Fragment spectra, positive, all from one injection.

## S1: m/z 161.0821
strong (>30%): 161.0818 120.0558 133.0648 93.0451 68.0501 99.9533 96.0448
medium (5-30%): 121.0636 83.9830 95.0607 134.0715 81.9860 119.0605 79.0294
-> Composition C8H9N4+; not identified further. Confidence 1.00. RT 10 s.
Annotated peaks: 68.0501 C4H6N+ (loss of C4H3N3); 79.0294 C4H3N2+ (loss of C4H6N2); 93.0451 C5H5N2+ (loss of C3H4N2); 95.0607 C5H7N2+ (loss of C3H2N2); 119.0605 C7H7N2+ (loss of CH2N2); 120.0558 C6H6N3+ (loss of C2H3N); 121.0636 C6H7N3+•; 133.0648 C7H7N3+•; 134.0715 C7H8N3+ (loss of HCN); 161.0818 C8H9N4+ precursor

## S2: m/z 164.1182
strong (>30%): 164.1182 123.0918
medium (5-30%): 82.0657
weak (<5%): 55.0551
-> Composition C9H14N3+; not identified further. Confidence 1.00. RT 14 s.
Annotated peaks: 55.0551 C4H7+; 82.0657 C5H8N+ (loss of C4H6N2); 123.0918 C7H11N2+ (loss of C2H3N); 164.1182 C9H14N3+ precursor

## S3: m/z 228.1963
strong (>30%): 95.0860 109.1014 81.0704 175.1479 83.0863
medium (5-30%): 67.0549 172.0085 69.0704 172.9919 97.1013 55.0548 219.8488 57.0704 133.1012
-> Composition C13H26NO2+; not identified further. Confidence 1.00. RT 18 s.
Annotated peaks: 55.0548 C4H7+; 57.0704 C4H9+; 67.0549 C5H7+; 69.0704 C5H9+; 81.0704 C6H9+; 83.0863 C6H11+; 95.0860 C7H11+; 97.1013 C7H13+; 109.1014 C8H13+; 133.1012 C10H13+ (loss of C3H13NO2); 175.1479 C13H19+ (loss of 2 H2O + NH3)

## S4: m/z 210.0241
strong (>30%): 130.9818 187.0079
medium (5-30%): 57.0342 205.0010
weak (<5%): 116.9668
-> Unassigned. RT 21 s.

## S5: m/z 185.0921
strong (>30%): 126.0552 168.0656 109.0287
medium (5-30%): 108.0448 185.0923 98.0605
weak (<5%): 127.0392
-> Composition C8H13N2O3+; not identified further. Confidence 0.98. RT 36 s.
Annotated peaks: 98.0605 C5H8NO+ (loss of C3H5NO2); 108.0448 C6H6NO+ (loss of C2H7NO2); 109.0287 C6H5O2+ (loss of C2H8N2O); 126.0552 C6H8NO2+ (loss of C2H5NO); 127.0392 C6H7O3+ (loss of C2H6N2); 168.0656 C8H10NO3+ (loss of NH3); 185.0923 C8H13N2O3+ precursor

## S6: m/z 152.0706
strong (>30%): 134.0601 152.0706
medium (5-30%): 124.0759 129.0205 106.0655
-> Composition C8H10NO2+; not identified further. Confidence 1.00. RT 36 s.
Annotated peaks: 106.0655 C7H8N+ (loss of CH2O2); 124.0759 C7H10NO+ (loss of CO); 134.0601 C8H8NO+ (loss of H2O); 152.0706 C8H10NO2+ precursor

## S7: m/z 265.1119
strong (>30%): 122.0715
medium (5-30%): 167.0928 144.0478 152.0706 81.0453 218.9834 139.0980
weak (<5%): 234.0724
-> Composition C12H17N4OS+; not identified further. Confidence 1.00. RT 37 s.
Annotated peaks: 81.0453 C4H5N2+; 122.0715 C6H8N3+; 139.0980 C6H11N4+; 144.0478 C6H10NOS+; 152.0706 C6H8N4O+•; 167.0928 C7H11N4O+ (loss of C5H6S)

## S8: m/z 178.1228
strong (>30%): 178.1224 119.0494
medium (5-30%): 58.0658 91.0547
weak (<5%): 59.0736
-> Composition C11H16NO+; not identified further. Confidence 1.00. RT 39 s.
Structure candidates for C11H16NO [M]+, most likely first: (3-formylphenyl)methyl-trimethylazanium, C[N+](C)(C)Cc1cccc(C=O)c1 0.34; (2-formylphenyl)methyl-trimethylazanium, C[N+](C)(C)Cc1ccccc1C=O 0.27; trimethyl(phenacyl)azanium, C[N+](C)(C)CC(=O)c1ccccc1 0.16; (4-formylphenyl)methyl-trimethylazanium, C[N+](C)(C)Cc1ccc(C=O)cc1 0.04; none of these 0.19
Annotated peaks: 58.0658 C3H8N+; 91.0547 C7H7+ (loss of C4H9NO); 119.0494 C8H7O+ (loss of C3H9N); 178.1224 C11H16NO+ precursor

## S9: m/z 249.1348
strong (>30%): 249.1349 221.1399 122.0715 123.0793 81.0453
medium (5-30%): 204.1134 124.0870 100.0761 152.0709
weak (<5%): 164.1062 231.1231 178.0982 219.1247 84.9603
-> Likely formula C12H16N4O2 ([M+H]+, ion C12H17N4O2+). Confidence 0.85. RT 39 s.
Structure candidates for C12H16N4O2 [M+H]+, most likely first: CC(=CC=CO)N(C=O)Cc1cnc(C)nc1N (in silico) 0.13; none of these 0.87
Annotated peaks: 81.0453 C4H5N2+; 100.0761 C5H10NO+; 122.0715 C6H8N3+; 123.0793 C6H9N3+•; 124.0870 C6H10N3+; 152.0709 C8H10NO2+ (loss of C4H7N3); 178.0982 C9H12N3O+ (loss of C3H5NO); 204.1134 C11H14N3O+ (loss of CH3NO); 219.1247 C11H15N4O+ (loss of CH2O); 249.1349 C12H17N4O2+ precursor

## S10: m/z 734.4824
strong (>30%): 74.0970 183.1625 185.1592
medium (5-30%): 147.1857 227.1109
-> Unassigned. RT 47 s.

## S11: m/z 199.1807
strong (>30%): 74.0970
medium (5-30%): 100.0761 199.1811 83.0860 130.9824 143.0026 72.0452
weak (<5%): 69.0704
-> Composition C11H23N2O+; not identified further. Likely class: Organic carbonic acids and derivatives. Possibly formed in the source. Confidence 1.00. RT 54 s.
Annotated peaks: 69.0704 C5H9+; 72.0452 C3H6NO+; 74.0970 C4H12N+; 83.0860 C6H11+; 100.0761 C5H10NO+ (loss of C6H13N); 199.1811 C11H23N2O+ precursor

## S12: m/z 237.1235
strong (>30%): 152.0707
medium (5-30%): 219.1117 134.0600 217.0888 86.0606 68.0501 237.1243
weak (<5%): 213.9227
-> Likely formula C12H16N2O3 ([M+H]+, ion C12H17N2O3+). Confidence 0.90. RT 57 s.
Annotated peaks: 68.0501 C4H6N+; 86.0606 C4H8NO+; 134.0600 C8H8NO+; 152.0707 C8H10NO2+ (loss of C4H7NO); 237.1243 C12H17N2O3+ precursor

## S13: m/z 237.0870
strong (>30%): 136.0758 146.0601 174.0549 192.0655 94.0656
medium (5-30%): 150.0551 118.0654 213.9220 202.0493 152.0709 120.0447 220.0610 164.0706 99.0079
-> Neutral formula C11H12N2O4 ([M+H]+); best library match Formylkynurenine, SMILES NC(CC(=O)c1ccccc1NC=O)C(=O)O. RT 77 s.
Annotated peaks: 94.0656 C6H8N+; 99.0079 C4H3O3+; 118.0654 C8H8N+; 120.0447 C7H6NO+; 136.0758 C8H10NO+; 146.0601 C9H8NO+ (loss of C2H5NO3); 150.0551 C8H8NO2+ (loss of C3H5NO2); 164.0706 C9H10NO2+ (loss of C2H3NO2); 174.0549 C10H8NO2+ (loss of CH5NO2); 192.0655 C10H10NO3+ (loss of CH3NO); 220.0610 C11H10NO4+ (loss of NH3)

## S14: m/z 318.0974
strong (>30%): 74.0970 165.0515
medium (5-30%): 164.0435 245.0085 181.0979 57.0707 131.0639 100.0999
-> Unassigned. RT 77 s.

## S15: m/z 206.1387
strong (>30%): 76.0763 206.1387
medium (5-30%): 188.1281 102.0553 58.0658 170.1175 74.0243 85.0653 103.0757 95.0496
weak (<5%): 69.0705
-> Level 2: Dexpanthenol | C9H19NO4 | [M+H]+ | C(CO)CNC(=O)C(O)C(C)(C)CO. RT 80 s.
Annotated peaks: 58.0658 C3H8N+; 69.0705 C5H9+; 74.0243 C2H4NO2+; 76.0763 C3H10NO+; 85.0653 C5H9O+; 95.0496 C6H7O+; 102.0553 C4H8NO2+; 103.0757 C5H11O2+; 170.1175 C9H16NO2+ (loss of 2 H2O); 188.1281 C9H18NO3+ (loss of H2O); 206.1387 C9H20NO4+ precursor

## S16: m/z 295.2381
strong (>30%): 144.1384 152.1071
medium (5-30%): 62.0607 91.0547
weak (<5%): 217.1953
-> Formula C17H30N2O2 ([M+H]+), rings plus double bonds: 4. No structure assigned. RT 84 s.
Annotated peaks: 62.0607 C2H8NO+; 91.0547 C7H7+; 144.1384 C8H18NO+; 152.1071 C9H14NO+; 217.1953 C16H25+ (loss of CH6N2O2)

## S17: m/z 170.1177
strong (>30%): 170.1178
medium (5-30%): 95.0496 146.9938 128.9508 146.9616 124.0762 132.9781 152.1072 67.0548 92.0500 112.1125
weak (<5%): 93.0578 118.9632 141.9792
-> Composition C9H16NO2+; not identified further. Possibly formed in the source. Confidence 0.97. RT 84 s.
Annotated peaks: 67.0548 C5H7+; 92.0500 C6H6N+ (loss of C3H10O2); 93.0578 C6H7N+•; 95.0496 C6H7O+ (loss of C3H9NO); 112.1125 C7H14N+ (loss of C2H2O2); 124.0762 C7H10NO+ (loss of C2H6O); 152.1072 C9H14NO+ (loss of H2O); 170.1178 C9H16NO2+ precursor

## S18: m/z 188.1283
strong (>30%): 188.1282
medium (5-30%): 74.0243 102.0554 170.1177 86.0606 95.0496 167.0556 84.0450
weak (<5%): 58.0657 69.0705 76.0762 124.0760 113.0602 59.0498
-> Composition C9H18NO3+; not identified further. Confidence 0.99. RT 85 s.
Annotated peaks: 58.0657 C3H8N+; 59.0498 C3H7O+; 69.0705 C5H9+; 74.0243 C2H4NO2+; 76.0762 C3H10NO+; 84.0450 C4H6NO+; 86.0606 C4H8NO+; 95.0496 C6H7O+ (loss of C3H11NO2); 102.0554 C4H8NO2+ (loss of C5H10O); 113.0602 C6H9O2+ (loss of C3H9NO); 124.0760 C7H10NO+ (loss of C2H8O2); 170.1177 C9H16NO2+ (loss of H2O); 188.1282 C9H18NO3+ precursor

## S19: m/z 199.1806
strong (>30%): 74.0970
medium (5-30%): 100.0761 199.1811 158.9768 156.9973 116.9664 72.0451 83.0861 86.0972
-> Composition C11H23N2O+; not identified further. Possibly formed in the source. Confidence 1.00. RT 86 s.
Annotated peaks: 72.0451 C3H6NO+; 74.0970 C4H12N+; 83.0861 C6H11+; 86.0972 C5H12N+; 100.0761 C5H10NO+ (loss of C6H13N); 199.1811 C11H23N2O+ precursor

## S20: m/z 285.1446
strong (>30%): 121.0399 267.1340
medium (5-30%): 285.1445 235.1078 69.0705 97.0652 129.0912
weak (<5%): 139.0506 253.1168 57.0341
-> Composition C13H21N2O5+; not identified further. Confidence 0.90. RT 88 s.
Annotated peaks: 57.0341 C3H5O+; 69.0705 C5H9+; 97.0652 C6H9O+; 121.0399 C6H5N2O+; 129.0912 C7H13O2+; 139.0506 C6H7N2O2+; 235.1078 C12H15N2O3+ (loss of CH6O2); 267.1340 C13H19N2O4+ (loss of H2O); 285.1445 C13H21N2O5+ precursor

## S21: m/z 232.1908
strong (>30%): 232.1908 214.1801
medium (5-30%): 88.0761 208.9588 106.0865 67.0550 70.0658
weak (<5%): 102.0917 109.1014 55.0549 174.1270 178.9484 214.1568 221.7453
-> Composition C12H26NO3+; not identified further. Confidence 0.99. RT 88 s.
Annotated peaks: 55.0549 C4H7+; 67.0550 C5H7+; 109.1014 C8H13+; 214.1801 C12H24NO2+ (loss of H2O); 232.1908 C12H26NO3+ precursor

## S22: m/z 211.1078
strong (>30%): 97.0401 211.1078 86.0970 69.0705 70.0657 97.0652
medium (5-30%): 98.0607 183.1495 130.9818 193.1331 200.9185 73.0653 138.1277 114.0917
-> Composition C10H15N2O3+; not identified further. Confidence 0.99. RT 88 s.
Annotated peaks: 69.0705 C5H9+; 70.0657 C4H8N+; 73.0653 C4H9O+; 86.0970 C5H12N+; 97.0401 C4H5N2O+; 97.0652 C6H9O+; 98.0607 C5H8NO+; 114.0917 C6H12NO+ (loss of C4H3NO2); 211.1078 C10H15N2O3+ precursor

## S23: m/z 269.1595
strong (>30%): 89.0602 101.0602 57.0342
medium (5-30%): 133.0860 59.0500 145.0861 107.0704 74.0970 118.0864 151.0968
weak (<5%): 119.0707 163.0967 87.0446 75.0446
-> Likely formula C11H24O7 ([M+H]+, ion C11H25O7+). Confidence 0.95. RT 89 s.
Structure candidates for C11H24O7 [M+H]+, most likely first: 1,3-bis[2-(2-hydroxyethoxy)ethoxy]propan-2-ol, OCCOCCOCC(O)COCCOCCO 0.21; 2-[2-[2,3-bis(2-hydroxyethoxy)propoxy]ethoxy]ethanol, OCCOCCOCC(COCCO)OCCO 0.09; 2-[2-[1,3-bis(2-hydroxyethoxy)propan-2-yloxy]ethoxy]ethanol, OCCOCCOC(COCCO)COCCO 0.07; OCCOCCOCC(CO)OCCOCCO (in silico) 0.03; none of these 0.60
Annotated peaks: 57.0342 C3H5O+; 59.0500 C3H7O+; 75.0446 C3H7O2+; 87.0446 C4H7O2+; 89.0602 C4H9O2+; 101.0602 C5H9O2+; 107.0704 C4H11O3+; 119.0707 C5H11O3+; 133.0860 C6H13O3+; 145.0861 C7H13O3+; 151.0968 C6H15O4+; 163.0967 C7H15O4+

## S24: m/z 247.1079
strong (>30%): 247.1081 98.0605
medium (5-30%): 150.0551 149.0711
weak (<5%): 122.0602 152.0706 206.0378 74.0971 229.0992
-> Likely formula C13H14N2O3 ([M+H]+, ion C13H15N2O3+). Confidence 0.73. RT 96 s.
Annotated peaks: 98.0605 C5H8NO+; 122.0602 C7H8NO+; 149.0711 C8H9N2O+ (loss of C5H6O2); 150.0551 C8H8NO2+ (loss of C5H7NO); 152.0706 C8H10NO2+ (loss of C5H5NO); 247.1081 C13H15N2O3+ precursor

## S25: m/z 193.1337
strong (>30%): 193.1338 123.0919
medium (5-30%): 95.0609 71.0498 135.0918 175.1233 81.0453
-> Composition C11H17N2O+; not identified further. Confidence 0.98. RT 96 s.
Annotated peaks: 71.0498 C4H7O+; 81.0453 C4H5N2+; 95.0609 C5H7N2+ (loss of C6H10O); 123.0919 C7H11N2+ (loss of C4H6O); 135.0918 C8H11N2+ (loss of C3H6O); 175.1233 C11H15N2+ (loss of H2O); 193.1338 C11H17N2O+ precursor

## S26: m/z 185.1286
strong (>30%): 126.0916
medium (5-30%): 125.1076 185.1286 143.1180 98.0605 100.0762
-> Composition C9H17N2O2+; not identified further. Confidence 1.00. RT 98 s.
Annotated peaks: 98.0605 C5H8NO+ (loss of C4H9NO); 100.0762 C5H10NO+ (loss of C4H7NO); 125.1076 C7H13N2+ (loss of C2H4O2); 126.0916 C7H12NO+ (loss of C2H5NO); 143.1180 C7H15N2O+ (loss of C2H2O); 185.1286 C9H17N2O2+ precursor

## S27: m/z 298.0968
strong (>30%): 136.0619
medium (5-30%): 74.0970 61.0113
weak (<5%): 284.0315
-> Best structure, with high confidence: 5'-methylthioadenosine, CSCC1OC(n2cnc3c(N)ncnc32)C(O)C1O (C11H15N5O3S, [M+H]+). Confidence 0.93. RT 108 s.
Structure candidates for C11H15N5O3S [M+H]+, most likely first: 5'-methylthioadenosine, CSCC1OC(n2cnc3c(N)ncnc32)C(O)C1O 0.93; none of these 0.07
Annotated peaks: 61.0113 C2H5S+; 74.0970 C4H12N+; 136.0619 C5H6N5+ protonated adenine

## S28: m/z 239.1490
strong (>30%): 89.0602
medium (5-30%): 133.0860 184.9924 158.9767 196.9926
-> Likely formula C10H22O6 ([M+H]+, ion C10H23O6+). Confidence 0.99. RT 110 s.
Structure candidates for C10H22O6 [M+H]+, most likely first: pentaethylene glycol, OCCOCCOCCOCCOCCO 0.43; none of these 0.57
Annotated peaks: 89.0602 C4H9O2+; 133.0860 C6H13O3+

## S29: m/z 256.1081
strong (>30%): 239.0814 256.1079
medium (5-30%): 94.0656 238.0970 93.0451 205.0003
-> Composition C14H14N3O2+; not identified further. Confidence 0.97. RT 112 s.
Annotated peaks: 93.0451 C5H5N2+; 94.0656 C6H8N+; 239.0814 C14H11N2O2+ (loss of NH3); 256.1079 C14H14N3O2+ precursor

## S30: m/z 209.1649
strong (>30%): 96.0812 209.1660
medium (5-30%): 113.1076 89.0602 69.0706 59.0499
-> Composition C12H21N2O+; not identified further. Confidence 0.97. RT 112 s.
Annotated peaks: 59.0499 C3H7O+; 69.0706 C5H9+; 96.0812 C6H10N+; 113.1076 C6H13N2+ (loss of C6H8O); 209.1660 C12H21N2O+ precursor

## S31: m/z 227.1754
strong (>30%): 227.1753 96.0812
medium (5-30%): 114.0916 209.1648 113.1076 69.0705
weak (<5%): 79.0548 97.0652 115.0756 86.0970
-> Composition C12H23N2O2+; not identified further. Confidence 0.99. RT 113 s.
Annotated peaks: 69.0705 C5H9+; 79.0548 C6H7+; 86.0970 C5H12N+; 96.0812 C6H10N+; 97.0652 C6H9O+; 113.1076 C6H13N2+; 114.0916 C6H12NO+; 115.0756 C6H11O2+; 209.1648 C12H21N2O+ (loss of H2O); 227.1753 C12H23N2O2+ precursor

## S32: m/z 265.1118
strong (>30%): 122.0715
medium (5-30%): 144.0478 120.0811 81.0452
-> Composition C12H17N4OS+; not identified further. Confidence 1.00. RT 113 s.
Annotated peaks: 81.0452 C4H5N2+; 120.0811 C8H10N+; 122.0715 C6H8N3+; 144.0478 C6H10NOS+

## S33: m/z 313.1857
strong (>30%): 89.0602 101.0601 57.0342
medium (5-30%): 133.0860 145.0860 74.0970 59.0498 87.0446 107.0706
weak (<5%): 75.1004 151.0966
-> Likely formula C13H28O8 ([M+H]+, ion C13H29O8+). Confidence 0.99. RT 114 s.
Structure candidates for C13H28O8 [M+H]+, most likely first: OCCOCCOCCOCC(O)COCCOCCO (in silico) 0.13; OCCOCCOCCOCC(CO)OCCOCCO 0.08; OCCOCCOCC(COCCO)OCCOCCO 0.04; pentaerythritol ethoxylate (3/4 EO/OH), OCCOCC(COCCO)(COCCO)COCCO 0.03; none of these 0.72
Annotated peaks: 57.0342 C3H5O+; 59.0498 C3H7O+; 87.0446 C4H7O2+; 89.0602 C4H9O2+; 101.0601 C5H9O2+; 107.0706 C4H11O3+; 133.0860 C6H13O3+; 145.0860 C7H13O3+; 151.0966 C6H15O4+

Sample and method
MS platform: Q Exactive HF
Preparation in this study: Culture supernatant extracted by solid phase extraction (PPL); untargeted LC-MS/MS on Q Exactive HF.
Study design: Exo-metabolomics of culture supernatant from iron oxidizing bacteria, compared with medium blanks. Supernatants were solid phase extracted and analysed by untargeted LC-MS/MS.
Extract: solid phase extraction (PPL)
Run type: medium control
Title: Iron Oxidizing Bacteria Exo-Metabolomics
